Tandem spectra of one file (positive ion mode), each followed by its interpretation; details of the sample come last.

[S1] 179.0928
81.0700=3.3
95.0604=29.1 (C5H7N2+ loss of C3H4N2O)
95.0856=3.7
120.0557=5.4 (C6H6N3+ loss of C2H5NO)
137.0821=100.0 (C6H9N4+ loss of C2H2O)
138.0860=7.6
161.0822=9.7 (C8H9N4+ loss of H2O)
179.0928=18.0 (C8H11N4O+ precursor)
Best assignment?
Composition C8H11N4O+; not identified further. It comes off at 0.5 min.

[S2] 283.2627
81.0701=85.9 (C6H9+)
83.0865=89.8 (C6H11+)
85.1013=95.5 (C6H13+)
95.0866=73.2 (C7H11+)
97.1013=100.0 (C7H13+)
107.0855=52.7 (C8H11+)
109.1025=39.0
111.1183=41.2
121.1027=52.6
135.1185=73.9
139.1135=38.1
149.1326=74.7 (C11H17+)
163.1485=47.4
247.2416=78.0 (C18H31+ loss of 2 H2O)
Annotation?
Composition C18H35O2+; not identified further. It comes off at 0.5 min.

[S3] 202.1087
93.0448=3.0
120.0557=9.3 (C6H6N3+ loss of C4H6N2)
161.0823=100.0 (C8H9N4+ loss of C2H3N)
162.0862=11.8
179.0927=19.1
202.1086=12.1 (C10H12N5+ precursor)
What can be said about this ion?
Composition C10H12N5+; not identified further. It comes off at 0.5 min.

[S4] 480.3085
81.0708=9.3 (C6H9+)
83.0864=8.9 (C6H11+)
95.0865=10.5 (C7H11+)
97.1020=3.4
104.1070=23.0 (C5H14NO+)
121.1024=4.0
184.0761=9.0 (C12H10NO+)
225.0443=3.1
338.2819=4.4 (C17H41NO3P+)
339.2895=100.0 (C21H39O3+)
340.2994=20.0
Annotation?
Composition C23H47NO7P+; not identified further. Class: Glycerophospholipids. It comes off at 0.6 min.

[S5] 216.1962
76.0759=17.9 (C3H10NO+)
85.0655=7.5 (C5H9O+)
95.0864=8.5 (C7H11+)
112.0757=56.4 (C6H10NO+)
116.1069=47.8 (C6H14NO+)
128.9521=8.2
155.0702=13.8
157.0991=9.4
173.0810=13.5
175.1104=8.5
176.9719=22.2
194.9436=23.5
194.9848=8.3
216.1959=100.0 (C12H26NO2+ precursor)
Identity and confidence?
Ion C12H26NO2+, likely [M+H]+ of C12H25NO2; structure open. It comes off at 0.6 min.
Structure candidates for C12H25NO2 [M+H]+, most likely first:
1-(2-hydroxypropyl)-2,2,6,6-tetramethylpiperidin-4-ol, CC(O)CN1C(C)(C)CC(O)CC1(C)C, p=0.11
1-(3-hydroxypropyl)-2,2,6,6-tetramethylpiperidin-4-ol, CC1(C)CC(O)CC(C)(C)N1CCCO (in silico), p=0.04
none of these, p=0.85

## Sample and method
The study covers: Homo sapiens, Propionibacterium acnes
Mass spectrometer: Q Exactive
Study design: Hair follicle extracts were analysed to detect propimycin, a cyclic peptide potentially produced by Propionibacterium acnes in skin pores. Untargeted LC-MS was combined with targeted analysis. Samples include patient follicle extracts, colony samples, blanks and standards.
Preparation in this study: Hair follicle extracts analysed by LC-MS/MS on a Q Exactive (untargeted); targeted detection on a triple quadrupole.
Dataset: hair follicles propimycin detection
